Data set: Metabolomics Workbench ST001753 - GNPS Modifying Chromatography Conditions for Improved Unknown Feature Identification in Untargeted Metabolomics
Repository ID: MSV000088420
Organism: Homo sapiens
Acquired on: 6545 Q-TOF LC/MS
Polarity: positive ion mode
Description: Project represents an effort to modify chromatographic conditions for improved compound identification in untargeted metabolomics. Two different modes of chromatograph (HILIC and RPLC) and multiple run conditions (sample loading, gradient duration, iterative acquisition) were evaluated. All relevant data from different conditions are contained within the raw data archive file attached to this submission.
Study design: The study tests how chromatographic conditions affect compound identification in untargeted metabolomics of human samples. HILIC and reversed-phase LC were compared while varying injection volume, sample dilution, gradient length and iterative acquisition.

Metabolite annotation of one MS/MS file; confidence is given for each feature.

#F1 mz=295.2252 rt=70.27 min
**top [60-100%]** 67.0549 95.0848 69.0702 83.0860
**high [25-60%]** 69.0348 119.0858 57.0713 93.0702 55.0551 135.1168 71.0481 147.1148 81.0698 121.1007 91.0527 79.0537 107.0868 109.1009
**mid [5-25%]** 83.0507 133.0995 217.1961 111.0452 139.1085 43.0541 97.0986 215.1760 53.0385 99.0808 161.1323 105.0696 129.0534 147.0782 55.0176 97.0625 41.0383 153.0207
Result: Ion formula C18H31O3+; adduct and structure open. (p = 0.98).
Peaks: m/z 41.0383 C3H5+; m/z 43.0541 C3H7+; m/z 53.0385 C4H5+; m/z 55.0176 C3H3O+; m/z 67.0549 C5H7+; m/z 69.0702 C5H9+; m/z 71.0481 C4H7O+; m/z 79.0537 C6H7+; m/z 81.0698 C6H9+; m/z 83.0860 C6H11+; m/z 93.0702 C7H9+; m/z 95.0848 C7H11+; m/z 99.0808 C6H11O+ (loss of C12H20O2); m/z 105.0696 C8H9+ (loss of C10H22O3); m/z 109.1009 C8H13+ (loss of C10H18O3); m/z 119.0858 C9H11+ (loss of C9H20O3); m/z 121.1007 C9H13+ (loss of C9H18O3); m/z 129.0534 C6H9O3+ (loss of C12H22); m/z 135.1168 C10H15+ (loss of C8H16O3); m/z 161.1323 C12H17+ (loss of C6H14O3)

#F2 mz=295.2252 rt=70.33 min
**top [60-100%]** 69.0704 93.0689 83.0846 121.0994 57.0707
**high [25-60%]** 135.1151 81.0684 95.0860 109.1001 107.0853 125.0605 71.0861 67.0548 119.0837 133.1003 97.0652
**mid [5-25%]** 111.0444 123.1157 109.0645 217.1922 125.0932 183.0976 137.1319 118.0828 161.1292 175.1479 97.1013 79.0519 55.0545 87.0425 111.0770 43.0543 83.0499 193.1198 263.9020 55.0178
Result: Ion formula C18H31O3+; adduct and structure open. (p = 0.97).
Peaks: m/z 43.0543 C3H7+; m/z 55.0178 C3H3O+; m/z 55.0545 C4H7+; m/z 57.0707 C4H9+; m/z 67.0548 C5H7+; m/z 69.0704 C5H9+; m/z 71.0861 C5H11+; m/z 83.0499 C5H7O+; m/z 83.0846 C6H11+; m/z 93.0689 C7H9+; m/z 95.0860 C7H11+; m/z 97.0652 C6H9O+ (loss of C12H22O2); m/z 97.1013 C7H13+ (loss of C11H18O3); m/z 107.0853 C8H11+ (loss of C10H20O3); m/z 109.0645 C7H9O+ (loss of C11H22O2); m/z 109.1001 C8H13+ (loss of C10H18O3); m/z 111.0444 C6H7O2+ (loss of C12H24O); m/z 123.1157 C9H15+ (loss of C9H16O3); m/z 133.1003 C10H13+ (loss of C8H18O3); m/z 137.1319 C10H17+ (loss of C8H14O3); m/z 175.1479 C13H19+ (loss of C5H12O3)

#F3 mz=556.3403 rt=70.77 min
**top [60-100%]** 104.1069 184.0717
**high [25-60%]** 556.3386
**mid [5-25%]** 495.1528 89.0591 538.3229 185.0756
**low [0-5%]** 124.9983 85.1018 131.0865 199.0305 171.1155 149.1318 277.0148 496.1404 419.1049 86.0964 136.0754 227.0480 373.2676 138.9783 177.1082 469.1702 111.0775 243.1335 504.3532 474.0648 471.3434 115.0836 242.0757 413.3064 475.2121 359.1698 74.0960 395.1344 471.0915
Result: [M+H]+ of LPC 21:5, C29H50NO7P (rule-based lipid annotation).
Peaks: m/z 85.1018 C6H13+; m/z 104.1069 C5H14NO+; m/z 184.0717 C9H12O4+•; m/z 556.3386 C29H51NO7P+ (precursor)

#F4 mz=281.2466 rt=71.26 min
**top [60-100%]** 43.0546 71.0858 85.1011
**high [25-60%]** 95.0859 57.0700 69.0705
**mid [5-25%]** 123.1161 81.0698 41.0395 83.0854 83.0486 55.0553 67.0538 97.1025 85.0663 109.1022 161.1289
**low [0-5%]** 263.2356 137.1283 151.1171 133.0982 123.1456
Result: Precursor ion composition C18H33O2+; no structure assigned.
Peaks: m/z 41.0395 C3H5+; m/z 43.0546 C3H7+; m/z 57.0700 C4H9+; m/z 67.0538 C5H7+; m/z 69.0705 C5H9+; m/z 71.0858 C5H11+; m/z 81.0698 C6H9+; m/z 83.0486 C5H7O+ (loss of C13H26O); m/z 83.0854 C6H11+ (loss of C12H22O2); m/z 85.1011 C6H13+ (loss of C12H20O2); m/z 95.0859 C7H11+ (loss of C11H22O2); m/z 123.1161 C9H15+ (loss of C9H18O2); m/z 263.2356 C18H31O+ (loss of H2O)

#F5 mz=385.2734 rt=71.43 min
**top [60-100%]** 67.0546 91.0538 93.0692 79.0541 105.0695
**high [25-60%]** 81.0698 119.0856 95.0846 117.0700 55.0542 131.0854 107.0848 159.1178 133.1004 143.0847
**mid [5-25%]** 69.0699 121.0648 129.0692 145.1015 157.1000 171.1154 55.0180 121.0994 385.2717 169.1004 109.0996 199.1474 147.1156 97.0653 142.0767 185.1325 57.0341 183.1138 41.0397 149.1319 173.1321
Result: Ion formula C25H37O3+; adduct and structure open. (p = 0.99).
Peaks: m/z 55.0180 C3H3O+; m/z 55.0542 C4H7+; m/z 57.0341 C3H5O+; m/z 67.0546 C5H7+; m/z 69.0699 C5H9+; m/z 79.0541 C6H7+; m/z 81.0698 C6H9+; m/z 91.0538 C7H7+; m/z 93.0692 C7H9+; m/z 95.0846 C7H11+; m/z 97.0653 C6H9O+; m/z 105.0695 C8H9+; m/z 107.0848 C8H11+; m/z 117.0700 C9H9+; m/z 119.0856 C9H11+; m/z 121.0648 C8H9O+; m/z 129.0692 C10H9+; m/z 131.0854 C10H11+; m/z 133.1004 C10H13+; m/z 142.0767 C11H10+•; m/z 143.0847 C11H11+; m/z 145.1015 C11H13+; m/z 147.1156 C11H15+; m/z 149.1319 C11H17+; m/z 157.1000 C12H13+; m/z 169.1004 C13H13+; m/z 173.1321 C13H17+; m/z 185.1325 C14H17+; m/z 199.1474 C15H19+ (loss of C10H18O3); m/z 385.2717 C25H37O3+ (precursor)

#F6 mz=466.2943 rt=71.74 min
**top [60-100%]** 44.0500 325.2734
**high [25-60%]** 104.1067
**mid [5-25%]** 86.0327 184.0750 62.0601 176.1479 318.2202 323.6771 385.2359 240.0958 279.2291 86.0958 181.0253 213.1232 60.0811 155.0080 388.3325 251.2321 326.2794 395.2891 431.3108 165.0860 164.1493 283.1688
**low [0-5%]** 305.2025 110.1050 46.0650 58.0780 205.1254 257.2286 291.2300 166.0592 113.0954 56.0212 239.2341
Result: The ion is best explained as C22H45NO7P+.
Peaks: m/z 44.0500 C2H6N+; m/z 46.0650 C2H8N+; m/z 60.0811 C3H10N+; m/z 62.0601 C2H8NO+; m/z 86.0958 C5H12N+; m/z 104.1067 C5H14NO+; m/z 113.0954 C7H13O+; m/z 181.0253 C5H10O5P+; m/z 184.0750 C12H10NO+; m/z 291.2300 C19H31O2+ (loss of C3H14NO5P); m/z 325.2734 C20H37O3+ (loss of C2H8NO4P)

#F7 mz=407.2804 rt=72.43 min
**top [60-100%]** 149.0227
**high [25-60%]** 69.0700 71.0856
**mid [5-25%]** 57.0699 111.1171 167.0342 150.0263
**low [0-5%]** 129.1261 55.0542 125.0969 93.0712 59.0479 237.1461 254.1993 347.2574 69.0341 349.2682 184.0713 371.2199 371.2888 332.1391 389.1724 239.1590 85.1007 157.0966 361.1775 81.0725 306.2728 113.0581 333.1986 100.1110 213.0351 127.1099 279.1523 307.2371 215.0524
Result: C24H39O5+; most likely C24H38O5 as [M+H]+. No structure assigned. Likely class: Benzene and substituted derivatives. (p = 0.96).
Peaks: m/z 57.0699 C4H9+; m/z 69.0700 C5H9+; m/z 71.0856 C5H11+; m/z 111.1171 C8H15+; m/z 149.0227 C8H5O3+; m/z 167.0342 C8H7O4+

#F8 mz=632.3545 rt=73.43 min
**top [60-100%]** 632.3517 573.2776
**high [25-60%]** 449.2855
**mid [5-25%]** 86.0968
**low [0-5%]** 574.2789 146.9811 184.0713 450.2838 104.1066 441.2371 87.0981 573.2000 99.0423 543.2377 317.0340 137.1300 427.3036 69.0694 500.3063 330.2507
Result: [M+Na]+ of PC 21:1;O2, C29H56NO10P; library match, given at the level the spectrum supports.
Peaks: m/z 86.0968 C5H12N+; m/z 104.1066 C5H14NO+; m/z 146.9811 C2H5NaO4P+; m/z 449.2855 C24H42NaO6+ (loss of C5H14NO4P); m/z 573.2776 C26H47NaO10P+ (loss of C3H9N); m/z 632.3517 C29H56NNaO10P+ (precursor)

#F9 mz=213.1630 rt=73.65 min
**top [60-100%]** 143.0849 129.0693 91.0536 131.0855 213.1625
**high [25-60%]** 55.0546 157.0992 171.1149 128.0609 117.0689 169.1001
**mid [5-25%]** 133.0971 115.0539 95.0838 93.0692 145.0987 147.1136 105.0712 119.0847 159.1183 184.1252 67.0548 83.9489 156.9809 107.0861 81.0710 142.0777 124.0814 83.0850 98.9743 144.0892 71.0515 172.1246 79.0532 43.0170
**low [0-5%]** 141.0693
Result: Ion formula C16H21+; adduct and structure open. (p = 0.98).
Peaks: m/z 55.0546 C4H7+ (loss of C12H14); m/z 67.0548 C5H7+ (loss of C11H14); m/z 79.0532 C6H7+ (loss of C10H14); m/z 83.0850 C6H11+ (loss of C10H10); m/z 91.0536 C7H7+ (loss of C9H14); m/z 93.0692 C7H9+ (loss of C9H12); m/z 107.0861 C8H11+ (loss of C8H10); m/z 115.0539 C9H7+ (loss of C7H14); m/z 117.0689 C9H9+ (loss of C7H12); m/z 119.0847 C9H11+ (loss of C7H10); m/z 128.0609 C10H8+•; m/z 129.0693 C10H9+ (loss of C6H12); m/z 131.0855 C10H11+ (loss of C6H10); m/z 141.0693 C11H9+ (loss of C5H12); m/z 142.0777 C11H10+•; m/z 143.0849 C11H11+ (loss of C5H10); m/z 169.1001 C13H13+ (loss of C3H8); m/z 184.1252 C14H16+•; m/z 213.1625 C16H21+ (precursor)

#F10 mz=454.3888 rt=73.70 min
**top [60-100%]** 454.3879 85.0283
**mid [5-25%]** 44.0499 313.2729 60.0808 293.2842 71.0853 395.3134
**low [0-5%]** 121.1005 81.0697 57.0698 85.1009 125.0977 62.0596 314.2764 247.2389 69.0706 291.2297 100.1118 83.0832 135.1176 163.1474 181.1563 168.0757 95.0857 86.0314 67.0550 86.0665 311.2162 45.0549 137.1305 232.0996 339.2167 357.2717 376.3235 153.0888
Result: CAR 20:1, C27H51NO4, [M+H]+; acylcarnitine by its class-specific fragments. The chain is known only by its carbons and double bonds.
Peaks: m/z 44.0499 C2H6N+; m/z 57.0698 C4H9+; m/z 60.0808 C3H10N+; m/z 62.0596 C2H8NO+; m/z 71.0853 C5H11+; m/z 81.0697 C6H9+; m/z 85.0283 C4H5O2+; m/z 85.1009 C6H13+; m/z 121.1005 C9H13+; m/z 293.2842 C20H37O+ (loss of C7H15NO3); m/z 313.2729 C19H37O3+ (loss of C8H15NO); m/z 395.3134 C24H43O4+ (loss of C3H9N); m/z 454.3879 C27H52NO4+ (precursor)

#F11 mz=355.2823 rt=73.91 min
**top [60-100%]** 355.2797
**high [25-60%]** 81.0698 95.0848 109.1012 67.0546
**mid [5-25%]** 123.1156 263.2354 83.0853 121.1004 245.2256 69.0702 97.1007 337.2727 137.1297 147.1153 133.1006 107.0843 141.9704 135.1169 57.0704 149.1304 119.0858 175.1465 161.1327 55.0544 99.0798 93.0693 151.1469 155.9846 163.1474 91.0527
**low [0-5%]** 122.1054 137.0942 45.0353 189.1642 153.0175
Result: C21H38O4, [M+H]+: MG 18:2 or an isomer (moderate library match). The chain is known only by its carbons and double bonds.
Peaks: m/z 81.0698 C6H9+; m/z 83.0853 C6H11+; m/z 93.0693 C7H9+; m/z 95.0848 C7H11+; m/z 97.1007 C7H13+; m/z 99.0798 C6H11O+; m/z 109.1012 C8H13+; m/z 119.0858 C9H11+; m/z 121.1004 C9H13+; m/z 123.1156 C9H15+; m/z 133.1006 C10H13+; m/z 135.1169 C10H15+; m/z 151.1469 C11H19+; m/z 161.1327 C12H17+ (loss of C9H22O4); m/z 163.1474 C12H19+ (loss of C9H20O4); m/z 189.1642 C14H21+ (loss of C7H18O4); m/z 245.2256 C18H29+ (loss of C3H10O4); m/z 263.2354 C18H31O+ (loss of C3H8O3); m/z 337.2727 C21H37O3+ (loss of H2O); m/z 355.2797 C21H39O4+ (precursor)

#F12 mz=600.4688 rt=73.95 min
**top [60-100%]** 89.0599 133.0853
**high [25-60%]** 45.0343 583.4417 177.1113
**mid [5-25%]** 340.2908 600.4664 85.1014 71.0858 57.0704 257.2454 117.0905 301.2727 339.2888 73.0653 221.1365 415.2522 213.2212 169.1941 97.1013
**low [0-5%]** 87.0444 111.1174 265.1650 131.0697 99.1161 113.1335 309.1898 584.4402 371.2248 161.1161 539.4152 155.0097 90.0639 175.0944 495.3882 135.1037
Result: [M+NH4]+ of Polidocanol (C30H62O10); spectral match. CCCCCCCCCCCCOCCOCCOCCOCCOCCOCCOCCOCCOCCO The spectrum does not place double bonds or branches.
Peaks: m/z 45.0343 C2H5O+; m/z 57.0704 C4H9+; m/z 71.0858 C5H11+; m/z 73.0653 C4H9O+; m/z 85.1014 C6H13+; m/z 87.0444 C4H7O2+; m/z 89.0599 C4H9O2+; m/z 97.1013 C7H13+; m/z 99.1161 C7H15+; m/z 111.1174 C8H15+; m/z 117.0905 C6H13O2+; m/z 131.0697 C6H11O3+; m/z 133.0853 C6H13O3+; m/z 161.1161 C8H17O3+; m/z 169.1941 C12H25+; m/z 177.1113 C8H17O4+; m/z 213.2212 C14H29O+; m/z 265.1650 C12H25O6+; m/z 301.2727 C18H37O3+; m/z 309.1898 C14H29O7+; m/z 415.2522 C18H39O10+ (loss of C12H27N); m/z 583.4417 C30H63O10+ (loss of NH3); m/z 600.4664 C30H66NO10+ (precursor)

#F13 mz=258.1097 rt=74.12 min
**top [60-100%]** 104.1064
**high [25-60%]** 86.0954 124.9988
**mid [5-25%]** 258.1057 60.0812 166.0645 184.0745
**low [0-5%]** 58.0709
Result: Neutral formula C8H20NO6P ([M+H]+); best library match Glycero-3-phosphocholine, SMILES OCC(O)COP(=O)([O-])OCC[N+](C)(C)C.
Peaks: m/z 60.0812 C3H10N+ (loss of C5H11O6P); m/z 86.0954 C5H12N+ (loss of C3H9O6P); m/z 104.1064 C5H14NO+ (loss of C3H7O5P); m/z 124.9988 C2H6O4P+ (loss of C6H15NO2)

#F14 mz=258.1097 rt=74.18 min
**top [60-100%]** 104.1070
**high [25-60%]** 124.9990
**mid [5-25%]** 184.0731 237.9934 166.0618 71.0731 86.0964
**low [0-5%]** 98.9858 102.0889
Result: C8H20NO6P, seen as [M+H]+. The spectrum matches Glycero-3-phosphocholine, C(C[N+](C)(C)C)OP(=O)([O-])OCC(O)CO (MSI level 2).
Peaks: m/z 86.0964 C5H12N+ (loss of C3H9O6P); m/z 104.1070 C5H14NO+ (loss of C3H7O5P); m/z 124.9990 C2H6O4P+ (loss of C6H15NO2); m/z 166.0618 C5H13NO3P+ (loss of C3H8O3); m/z 184.0731 C5H15NO4P+ (loss of C3H6O2)

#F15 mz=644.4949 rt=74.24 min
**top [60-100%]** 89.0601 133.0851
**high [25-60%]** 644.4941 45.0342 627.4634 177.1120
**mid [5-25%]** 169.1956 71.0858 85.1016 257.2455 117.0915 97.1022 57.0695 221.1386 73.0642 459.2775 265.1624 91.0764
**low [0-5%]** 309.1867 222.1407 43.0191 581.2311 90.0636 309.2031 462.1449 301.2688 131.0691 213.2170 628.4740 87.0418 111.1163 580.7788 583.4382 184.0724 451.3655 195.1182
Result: C32H70NO11+; most likely C32H66O11 as [M+NH4]+. No structure assigned. (p = 0.92).
Peaks: m/z 45.0342 C2H5O+; m/z 57.0695 C4H9+; m/z 71.0858 C5H11+; m/z 73.0642 C4H9O+; m/z 85.1016 C6H13+; m/z 89.0601 C4H9O2+; m/z 117.0915 C6H13O2+; m/z 133.0851 C6H13O3+; m/z 169.1956 C12H25+; m/z 177.1120 C8H17O4+; m/z 221.1386 C10H21O5+; m/z 459.2775 C20H43O11+ (loss of C12H27N); m/z 644.4941 C32H70NO11+ (precursor)
Structure candidates for C32H66O11 [M+NH4]+, most likely first: CCCCCCCCCCCCOCCOCCOCCOCCOCCOCCOCCOCCOCCOCCO 53%; none of these 47%

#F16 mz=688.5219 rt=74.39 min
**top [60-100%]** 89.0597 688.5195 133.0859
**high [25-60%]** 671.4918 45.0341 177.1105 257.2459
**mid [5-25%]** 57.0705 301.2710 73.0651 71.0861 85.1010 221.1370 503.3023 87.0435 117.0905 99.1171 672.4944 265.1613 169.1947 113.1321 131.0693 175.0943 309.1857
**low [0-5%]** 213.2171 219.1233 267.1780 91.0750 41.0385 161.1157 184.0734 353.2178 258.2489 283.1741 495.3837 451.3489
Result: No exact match. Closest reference: Polidocanol, CCCCCCCCCCCCOCCOCCOCCOCCOCCOCCOCCOCCOCCO ([M+NH4]+ 600.4681), shifted by +88.0524 (+C4H8O2). Ion C34H74NO12+, neutral C34H70O12. The formula is firmer than the structure.
Peaks: m/z 45.0341 C2H5O+; m/z 57.0705 C4H9+; m/z 71.0861 C5H11+; m/z 73.0651 C4H9O+; m/z 85.1010 C6H13+; m/z 87.0435 C4H7O2+; m/z 89.0597 C4H9O2+; m/z 91.0750 C4H11O2+; m/z 99.1171 C7H15+; m/z 113.1321 C8H17+; m/z 117.0905 C6H13O2+; m/z 131.0693 C6H11O3+; m/z 133.0859 C6H13O3+; m/z 169.1947 C12H25+; m/z 221.1370 C10H21O5+; m/z 257.2459 C16H33O2+; m/z 283.1741 C12H27O7+; m/z 671.4918 C34H71O12+ (loss of NH3); m/z 688.5195 C34H74NO12+ (precursor)

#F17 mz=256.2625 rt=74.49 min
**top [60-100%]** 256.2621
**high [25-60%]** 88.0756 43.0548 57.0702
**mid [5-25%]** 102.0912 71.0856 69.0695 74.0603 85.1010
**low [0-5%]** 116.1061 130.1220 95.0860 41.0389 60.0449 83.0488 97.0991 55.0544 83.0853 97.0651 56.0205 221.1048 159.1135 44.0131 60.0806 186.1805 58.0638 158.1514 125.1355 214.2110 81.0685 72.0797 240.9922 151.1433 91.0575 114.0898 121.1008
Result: [M+H]+ of C16H33NO. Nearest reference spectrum Palmitamide, CCCCCCCCCCCCCCCC(N)=O; the fit is partial, so an isomer is as likely. Branching and double-bond position are not determined by this spectrum.
Peaks: m/z 55.0544 C4H7+; m/z 57.0702 C4H9+ (loss of C12H25NO); m/z 69.0695 C5H9+ (loss of C11H25NO); m/z 71.0856 C5H11+ (loss of C11H23NO); m/z 74.0603 C3H8NO+ (loss of C13H26); m/z 83.0853 C6H11+ (loss of C10H23NO); m/z 85.1010 C6H13+ (loss of C10H21NO); m/z 88.0756 C4H10NO+ (loss of C12H24); m/z 95.0860 C7H11+ (loss of C9H23NO); m/z 97.0651 C6H9O+ (loss of C10H25N); m/z 102.0912 C5H12NO+ (loss of C11H22); m/z 116.1061 C6H14NO+ (loss of C10H20); m/z 130.1220 C7H16NO+ (loss of C9H18); m/z 256.2621 C16H34NO+ (precursor)

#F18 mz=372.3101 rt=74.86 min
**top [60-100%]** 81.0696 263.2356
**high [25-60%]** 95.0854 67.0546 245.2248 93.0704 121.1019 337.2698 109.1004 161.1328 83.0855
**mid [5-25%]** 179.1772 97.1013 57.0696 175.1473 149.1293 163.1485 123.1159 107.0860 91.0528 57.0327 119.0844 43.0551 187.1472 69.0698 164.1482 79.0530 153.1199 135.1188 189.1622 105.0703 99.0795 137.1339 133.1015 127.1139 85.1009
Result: Tentative: MG 18:2 (C21H38O4, [M+NH4]+).
Peaks: m/z 81.0696 C6H9+; m/z 83.0855 C6H11+; m/z 85.1009 C6H13+; m/z 93.0704 C7H9+; m/z 95.0854 C7H11+; m/z 97.1013 C7H13+; m/z 99.0795 C6H11O+; m/z 105.0703 C8H9+; m/z 107.0860 C8H11+; m/z 109.1004 C8H13+; m/z 119.0844 C9H11+; m/z 121.1019 C9H13+; m/z 123.1159 C9H15+; m/z 133.1015 C10H13+; m/z 161.1328 C12H17+; m/z 163.1485 C12H19+; m/z 175.1473 C13H19+ (loss of C8H23NO4); m/z 263.2356 C18H31O+ (loss of C3H11NO3)
